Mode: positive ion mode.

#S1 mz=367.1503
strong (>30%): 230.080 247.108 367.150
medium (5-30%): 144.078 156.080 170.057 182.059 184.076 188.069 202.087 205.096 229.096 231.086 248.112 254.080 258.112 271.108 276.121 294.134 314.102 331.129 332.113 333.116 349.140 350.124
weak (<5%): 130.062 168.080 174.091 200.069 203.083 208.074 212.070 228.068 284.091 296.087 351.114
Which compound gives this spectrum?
Formula C17H22N2O7, ion [M+H]+. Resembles Tryptophan 2-C-mannoside (NC(Cc1c(C2OC(CO)C(O)C(O)C2O)[nH]c2ccccc12)C(=O)O) but not peak for peak; possibly an isomer. Class: Organoheterocyclic compounds > Indoles and derivatives. RT 0.6 min.
Peaks: 367.150 C17H23N2O7+ precursor | 350.124 C17H20NO7+ (NH3 lost) | 349.140 C17H21N2O6+ (H2O lost) | 332.113 C17H18NO6+ (H2O + NH3 lost) | 331.129 C17H19N2O5+ (2 H2O lost) | 247.108 C13H15N2O3+ (C4H8O4 lost) | 230.080 C13H12NO3+ (C4H11NO4 lost) | 229.096 C13H13N2O2+ (C4H10O5 lost) | 205.096 C11H13N2O2+ (C6H10O5 lost)

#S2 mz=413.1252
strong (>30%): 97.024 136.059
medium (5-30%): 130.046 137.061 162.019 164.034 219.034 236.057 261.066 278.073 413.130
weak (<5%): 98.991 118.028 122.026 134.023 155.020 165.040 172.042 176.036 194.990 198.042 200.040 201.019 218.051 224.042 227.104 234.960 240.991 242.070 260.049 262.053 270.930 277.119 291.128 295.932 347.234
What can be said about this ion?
Ion C15H21N6O6S+, likely [M+H]+ of C15H20N6O6S; structure open. Likely class: 5'-deoxyribonucleosides. RT 0.8 min.
Chance of each structure for C15H20N6O6S [M+H]+: 22% CC(=O)NC(CSCC1OC(n2cnc3c(N)ncnc32)C(O)C1O)C(=O)O (in silico) | 78% not listed
Peaks: 260.049 C12H10N3O2S+ (C3H11N3O4 lost) | 218.051 C5H8N5O5+ (C10H13NOS lost) | 200.040 C5H6N5O4+ | 164.034 C8H6NO3+ | 136.059 C4H10NO4+

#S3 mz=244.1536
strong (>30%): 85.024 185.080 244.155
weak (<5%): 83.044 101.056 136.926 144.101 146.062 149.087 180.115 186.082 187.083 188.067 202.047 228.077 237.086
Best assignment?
[M]+ of CAR 5:1, C12H22NO4; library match, given at the level the spectrum supports. The chain is known only by its carbons and double bonds. Class: acylcarnitine. RT 2.0 min.
Peaks: 244.155 C12H22NO4+ precursor | 185.080 C9H13O4+ (C3H9N lost) | 144.101 C7H14NO2+ (C5H8O2 lost)

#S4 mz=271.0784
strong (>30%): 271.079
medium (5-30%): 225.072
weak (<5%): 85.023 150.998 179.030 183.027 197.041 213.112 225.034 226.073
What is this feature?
Ion C10H16NaO7+, likely [M+Na]+ of C10H16O7; structure open. Likely class: Carboxylic acids and derivatives. RT 2.6 min.
Chance of each structure for C10H16O7 [M+Na]+: 40% CCOC(=O)CC(O)(CC(=O)OCC)C(=O)O | 18% 5-ethoxy-3-ethoxycarbonyl-3-hydroxy-5-oxopentanoic acid, CCOC(=O)CC(O)(CC(=O)O)C(=O)OCC | 42% not listed
Peaks: 271.079 C10H16NaO7+ precursor | 225.072 C9H14NaO5+ (CH2O2 lost) | 225.034 C8H10NaO6+ (C2H6O lost) | 197.041 C7H10NaO5+ (C3H6O2 lost) | 179.030 C7H8NaO4+ (C3H8O3 lost) | 150.998 C5H4NaO4+ (C5H12O3 lost)

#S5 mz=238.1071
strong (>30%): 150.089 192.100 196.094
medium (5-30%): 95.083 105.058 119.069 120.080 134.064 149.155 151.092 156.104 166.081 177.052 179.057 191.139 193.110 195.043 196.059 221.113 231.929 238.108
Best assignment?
Ion C12H16NO4+, likely [M+H]+ of C12H15NO4; structure open. Likely class: Carboxylic acids and derivatives. RT 2.6 min.
Chance of each structure for C12H15NO4 [M+H]+: 33% N-Acetyl-O-methyltyrosine, COc1ccc(CC(NC(C)=O)C(=O)O)cc1 | 3% 2-acetamido-3-(2-methoxyphenyl)propanoic acid, COc1ccccc1CC(NC(C)=O)C(=O)O | 3% 2-acetamido-3-(3-methoxyphenyl)propanoic acid, COc1cccc(CC(NC(C)=O)C(=O)O)c1 (in silico) | 61% not listed
Peaks: 238.108 C12H16NO4+ precursor | 196.094 C10H14NO3+ (C2H2O lost) | 196.059 C9H10NO4+ (C3H6 lost) | 192.100 C11H14NO2+ (CH2O2 lost) | 150.089 C9H12NO+ (C3H4O3 lost) | 120.080 C8H10N+ (C4H6O4 lost) | 119.069 C5H11O3+ (C7H5NO lost)

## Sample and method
Sample origin: Homo sapiens
Acquired on: maXis
Clinical group: healthy
Material: urine
Data set: DrugMetabolism
